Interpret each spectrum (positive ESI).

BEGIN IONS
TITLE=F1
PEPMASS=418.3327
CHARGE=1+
95.087 39 C7H11+
103.054 36 C8H7+
120.081 999 C8H10N+
121.084 80
131.049 37 C9H7O+
166.086 977 C9H12NO2+
167.089 89
418.331 191 precursor
END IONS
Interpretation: Level 2: Phe-C17:0 | C26H43NO3 | [M+H]+ | CCCCCCCCCCCCCCCCC(=O)NC(Cc1ccccc1)C(=O)O The spectrum does not place double bonds or branches. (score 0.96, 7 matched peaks). Retention 15.5 min.

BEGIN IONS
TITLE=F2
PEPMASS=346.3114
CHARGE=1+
79.055 23
103.055 34
105.070 999 C8H9+
106.074 91
122.097 171 C8H12N+
346.311 923 precursor
END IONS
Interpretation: C23H40NO+; most likely C23H39NO as [M+H]+. No structure assigned. Class: Fatty Acyls. Retention 15.4 min.
Ranked candidates for C23H39NO [M+H]+: N-(2-phenylethyl)pentadecanamide, CCCCCCCCCCCCCCC(=O)NCCc1ccccc1, p=5%; other, p=95%

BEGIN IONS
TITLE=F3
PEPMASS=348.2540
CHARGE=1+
85.065 61 C5H9O+
94.066 257 C6H8N+
136.076 72 C8H10NO+
148.113 62 C10H14N+
178.122 113 C11H16NO+ (C10H18O2 lost)
228.175 98 C16H22N+ (C5H12O3 lost)
246.185 999 C16H24NO+ (C5H10O2 lost)
247.189 160
330.242 126 C21H32NO2+ (H2O lost)
348.253 885 precursor
END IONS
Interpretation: Ion formula C21H34NO3+; adduct and structure open. Retention 11.5 min.

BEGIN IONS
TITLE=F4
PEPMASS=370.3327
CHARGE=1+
86.097 648 C5H12N+
104.071 53 C4H10NO2+
132.102 999 C6H14NO2+
133.105 73
324.327 68 C21H42NO+ (CH2O2 lost)
368.285 92
368.315 67
370.332 191 precursor
END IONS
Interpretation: C22H44NO3+; most likely C22H43NO3 as [M+H]+. No structure assigned. Class: Carboxylic acids and derivatives. Retention 14.9 min.
Ranked candidates for C22H43NO3 [M+H]+: Leu-C16:0, CCCCCCCCCCCCCCCC(=O)NC(CC(C)C)C(=O)O, p=30%; N-Palmitoyl isoleucine, CCCCCCCCCCCCCCCC(=O)NC(C(=O)O)C(C)CC, p=9%; other, p=61%

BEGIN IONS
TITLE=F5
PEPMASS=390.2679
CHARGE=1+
74.024 190 C2H4NO2+
124.087 196
149.027 157 C5H9O3S+
166.053 999 C5H12NO3S+
168.049 70 C8H10NOS+
280.264 229 C18H34NO+ (C2H6O3S lost)
326.269 770 C19H36NO3+ (CH4OS lost)
327.273 153
372.255 79
390.268 468 precursor
END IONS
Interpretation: C20H40NO4S+; most likely C20H39NO4S as [M+H]+. No structure assigned. Class: Carboxylic acids and derivatives. Retention 10.1 min.
Ranked candidates for C20H39NO4S [M+H]+: 4-methylsulfinyl-2-(pentadecanoylamino)butanoic acid, CCCCCCCCCCCCCCC(=O)NC(CCS(C)=O)C(=O)O (in silico), p=14%; other, p=86%

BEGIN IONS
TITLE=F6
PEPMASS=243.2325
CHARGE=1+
69.071 40 C5H9+ (C10H22O2 lost)
71.086 69 C5H11+ (C10H20O2 lost)
83.086 50 C6H11+ (C9H20O2 lost)
85.102 107 C6H13+ (C9H18O2 lost)
89.060 90
95.086 59 C7H11+ (C8H20O2 lost)
97.102 42 C7H13+ (C8H18O2 lost)
103.076 131 C5H11O2+ (C10H20 lost)
201.185 41 C12H25O2+ (C3H6 lost)
243.232 999 precursor
END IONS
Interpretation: Best formula C15H30O2 as [M+H]+; not identified further. Retention 14.3 min.

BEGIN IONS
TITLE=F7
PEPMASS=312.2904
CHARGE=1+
95.086 119 C7H11+
105.070 91 C8H9+
108.081 151 C7H10N+
119.086 81 C9H11+ (C10H27NO2 lost)
121.101 85 C9H13+ (C10H25NO2 lost)
133.101 73 C10H13+ (C9H25NO2 lost)
222.186 126
282.222 76
295.263 69 C19H35O2+ (NH3 lost)
312.290 999 precursor
END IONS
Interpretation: Ion formula C19H38NO2+; adduct and structure open. Retention 12.2 min.

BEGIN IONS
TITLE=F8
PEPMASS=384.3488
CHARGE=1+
86.097 748 C5H12N+
87.100 35
95.086 69 C7H11+
109.102 53 C8H13+
132.102 999 C6H14NO2+
133.106 51
338.342 63 C22H44NO+ (CH2O2 lost)
366.338 36
382.303 152
384.348 150 precursor
END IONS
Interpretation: C23H46NO3+; most likely C23H45NO3 as [M+H]+. No structure assigned. Class: Carboxylic acids and derivatives. Retention 15.5 min.

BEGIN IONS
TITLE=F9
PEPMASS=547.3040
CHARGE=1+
104.107 37
184.073 77
285.146 999 C16H22NaO3+
286.149 180
303.157 173 C16H24NaO4+
304.160 28
END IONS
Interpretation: Ion formula C32H44NaO6+; adduct and structure open. Retention 10.0 min.

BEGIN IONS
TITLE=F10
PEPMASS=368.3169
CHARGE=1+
86.097 591 C5H12N+
87.100 54
132.102 999 C6H14NO2+
133.105 89
322.311 103 C21H40NO+ (CH2O2 lost)
350.258 59
350.305 47 C22H40NO2+ (H2O lost)
368.316 288 precursor
END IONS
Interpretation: Lipid FA 16:1 amide of leucine (C22H41NO3, [M+H]+), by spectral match. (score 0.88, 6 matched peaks). Retention 14.0 min.

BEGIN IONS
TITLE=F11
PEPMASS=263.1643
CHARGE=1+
81.070 102 C6H9+ (C10H14O3 lost)
91.055 84 C7H7+ (C9H16O3 lost)
93.070 158 C7H9+ (C9H14O3 lost)
109.065 126 C7H9O+ (C9H14O2 lost)
111.081 79 C7H11O+ (C9H12O2 lost)
139.076 251 C8H11O2+ (C8H12O lost)
203.143 91 C14H19O+ (C2H4O2 lost)
231.138 999 C15H19O2+ (CH4O lost)
232.141 156
263.164 106 precursor
END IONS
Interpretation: Ion formula C16H23O3+; adduct and structure open. Retention 10.0 min.

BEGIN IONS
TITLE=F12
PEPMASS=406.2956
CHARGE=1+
119.050 102 C8H7O+
123.045 100 C7H7O2+
136.076 853 C8H10NO+
137.080 60
147.044 54 C9H7O2+
165.055 291 C9H9O3+
166.059 45
182.081 999 C9H12NO3+
183.085 108
406.295 120 precursor
END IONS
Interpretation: Neutral formula C24H39NO4 ([M+H]+); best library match Tyr-C15:0, SMILES CCCCCCCCCCCCCCC(=O)NC(Cc1ccc(O)cc1)C(=O)O. The spectrum does not place double bonds or branches. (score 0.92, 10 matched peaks). Retention 12.3 min.

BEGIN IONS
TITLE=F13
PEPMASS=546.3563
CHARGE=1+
86.097 37
104.107 148 C5H14NO+
125.000 45 C2H6O4P+
184.073 382 C5H15NO4P+
285.146 999 C11H26O6P+
286.149 141
303.157 203 C11H28O7P+
304.160 31
546.355 282 precursor
END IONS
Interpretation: Fragments are those of a lysophosphatidylcholine. Mass fits LPC 20:3, C28H52NO7P, as [M+H]+. Retention 10.0 min.

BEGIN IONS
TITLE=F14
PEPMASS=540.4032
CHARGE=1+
86.097 158 C5H12N+
104.107 999 C5H14NO+
105.111 71
125.000 179 C2H6O4P+
166.063 39
184.073 622 C5H15NO4P+
185.077 81
537.372 131
538.378 52
540.402 735 precursor
END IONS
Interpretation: C27H59NO7P+; most likely C27H58NO7P as [M+H]+. No structure assigned. Class: Glycerophospholipids. Retention 11.6 min.
Ranked candidates for C27H58NO7P [M+H]+: CCCCCCCCCCCCCCCCC(COCC(O)COP(=O)([O-])OCC[N+](C)(C)C)OC (in silico), p=12%; CCCCCCCCCCCCCCCCCC(O)COCC(O)COP(=O)([O-])OCC[N+](C)(C)C (in silico), p=4%; other, p=84%

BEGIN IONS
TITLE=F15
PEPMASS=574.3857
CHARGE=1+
86.097 126 C5H12N+
104.107 708 C5H14NO+
146.982 244 C2H5NaO4P+
184.074 50
369.337 193 C23H45O3+
370.341 49
515.311 271 C25H49NaO7P+ (C3H9N lost)
516.314 81
571.877 49
574.385 999 precursor
END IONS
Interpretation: C28H58NNaO7P+; most likely C28H58NO7P as [M+Na]+. No structure assigned. Retention 12.3 min.

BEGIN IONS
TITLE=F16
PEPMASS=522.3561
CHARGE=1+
86.097 50 C5H12N+
125.000 60 C2H6O4P+
139.076 23
184.073 999 C5H15NO4P+
185.077 52
231.138 163 C15H19O2+
263.164 206 C16H23O3+
522.355 258 precursor
END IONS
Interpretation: Ion formula C26H53NO7P+; adduct and structure open. Class: Glycerophospholipids. Retention 10.0 min.

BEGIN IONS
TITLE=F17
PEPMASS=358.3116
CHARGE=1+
95.086 28
103.055 31 C8H7+
105.070 733 C8H9+
106.074 56
122.097 157 C8H12N+
358.310 999 precursor
END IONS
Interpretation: C24H40NO+; most likely C24H39NO as [M+H]+. No structure assigned. Retention 15.2 min.

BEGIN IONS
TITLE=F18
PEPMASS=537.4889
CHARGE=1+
95.086 127 C7H11+
97.101 137 C7H13+
121.102 111 C9H13+
135.117 123 C10H15+
233.226 210 C17H29+
251.237 999 C17H31O+
252.241 203
269.248 683 C17H33O2+
270.251 121
519.478 103 C34H63O3+ (H2O lost)
END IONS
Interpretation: Ion formula C34H65O4+; adduct and structure open. Class: Fatty Acyls. Retention 14.6 min.

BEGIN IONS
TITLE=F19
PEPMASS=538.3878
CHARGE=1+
86.097 26
95.086 35
104.107 134 C5H14NO+
125.000 34
184.074 299 C5H15NO4P+
258.111 39
369.337 999 C23H45O3+ (C4H12NO4P lost)
370.339 46
536.408 64
538.388 95 precursor
END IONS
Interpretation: C27H57NO7P+; most likely C27H56NO7P as [M+H]+. No structure assigned. Retention 12.2 min.

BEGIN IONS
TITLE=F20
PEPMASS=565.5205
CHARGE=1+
95.086 167 C7H11+
104.107 180
121.102 136 C9H13+
135.117 124 C10H15+
149.133 129 C11H17+
247.243 168 C18H31+
265.253 999 C18H33O+
266.256 183
283.263 831 C18H35O2+
284.267 142
END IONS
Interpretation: Ion formula C36H69O4+; adduct and structure open. Class: Fatty Acyls. Retention 15.5 min.

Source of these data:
Organism or sample type: Verongula (sponge)
Preparation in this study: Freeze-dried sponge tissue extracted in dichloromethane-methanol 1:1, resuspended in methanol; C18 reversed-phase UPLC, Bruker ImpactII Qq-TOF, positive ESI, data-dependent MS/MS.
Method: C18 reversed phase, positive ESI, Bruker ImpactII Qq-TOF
Extract: dichloromethane-methanol (1:1)
Material: frozen sponge tissue
Study: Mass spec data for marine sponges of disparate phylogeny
Tags: Marine sponge, Natural products
Accession: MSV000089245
